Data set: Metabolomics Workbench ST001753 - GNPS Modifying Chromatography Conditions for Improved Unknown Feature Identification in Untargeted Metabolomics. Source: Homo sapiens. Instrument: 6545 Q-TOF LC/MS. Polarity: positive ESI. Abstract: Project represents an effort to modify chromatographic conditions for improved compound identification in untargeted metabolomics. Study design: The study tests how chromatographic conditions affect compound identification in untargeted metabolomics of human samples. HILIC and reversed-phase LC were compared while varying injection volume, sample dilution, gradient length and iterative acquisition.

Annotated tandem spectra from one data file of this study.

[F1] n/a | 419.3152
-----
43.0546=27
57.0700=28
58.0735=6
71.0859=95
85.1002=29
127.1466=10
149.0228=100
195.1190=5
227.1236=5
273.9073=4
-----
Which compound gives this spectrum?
Level 2: Bis(3,5,5-trimethylhexyl) phthalate | C26H42O4 | [M+H]+ | CC(CCOC(=O)c1ccccc1C(=O)OCCC(C)CC(C)(C)C)CC(C)(C)C Isomers are not excluded.
Assigned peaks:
- 43.0546: C3H7+
- 57.0700: C4H9+
- 71.0859: C5H11+
- 85.1002: C6H13+
- 149.0228: C8H5O3+

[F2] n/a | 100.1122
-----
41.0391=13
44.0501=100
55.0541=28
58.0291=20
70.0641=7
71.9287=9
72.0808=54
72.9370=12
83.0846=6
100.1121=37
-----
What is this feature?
C6H14N+; most likely C6H13N as [M+H]+. No structure assigned.
Structure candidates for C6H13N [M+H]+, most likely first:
- CC1CCCCN1 (0.13)
- Cyclohexylamine, NC1CCCCC1 (0.06)
- 2,5-dimethylpyrrolidine, CC1CCC(C)N1 (0.03)
- other (0.78)
Assigned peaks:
- 41.0391: C3H5+ (C3H9N lost)
- 44.0501: C2H6N+ (C4H8 lost)
- 55.0541: C4H7+ (C2H7N lost)
- 70.0641: C4H8N+ (C2H6 lost)
- 72.0808: C4H10N+ (C2H4 lost)
- 83.0846: C6H11+ (NH3 lost)
- 100.1121: precursor

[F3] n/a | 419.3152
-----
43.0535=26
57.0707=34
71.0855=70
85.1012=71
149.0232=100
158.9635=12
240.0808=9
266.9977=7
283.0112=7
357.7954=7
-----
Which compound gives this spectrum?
[M+H]+ of Bis(3,5,5-trimethylhexyl) phthalate (C26H42O4); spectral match. CC(CCOC(=O)c1ccccc1C(=O)OCCC(C)CC(C)(C)C)CC(C)(C)C Isomers are not excluded.
Assigned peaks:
- 43.0535: C3H7+
- 57.0707: C4H9+
- 71.0855: C5H11+
- 85.1012: C6H13+
- 149.0232: C8H5O3+

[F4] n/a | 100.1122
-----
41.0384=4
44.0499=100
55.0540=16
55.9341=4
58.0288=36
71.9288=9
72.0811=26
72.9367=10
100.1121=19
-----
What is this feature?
C6H14N+; most likely C6H13N as [M+H]+. No structure assigned.
Structure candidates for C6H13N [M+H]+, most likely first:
- CC1CCCCN1 (0.13)
- Cyclohexylamine, NC1CCCCC1 (0.06)
- 2,5-dimethylpyrrolidine, CC1CCC(C)N1 (0.03)
- other (0.78)
Assigned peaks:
- 44.0499: C2H6N+ (C4H8 lost)
- 55.0540: C4H7+ (C2H7N lost)
- 72.0811: C4H10N+ (C2H4 lost)
- 100.1121: precursor

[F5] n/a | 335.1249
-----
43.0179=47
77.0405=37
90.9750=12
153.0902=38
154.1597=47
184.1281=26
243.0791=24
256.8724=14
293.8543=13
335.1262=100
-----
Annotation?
No annotation.
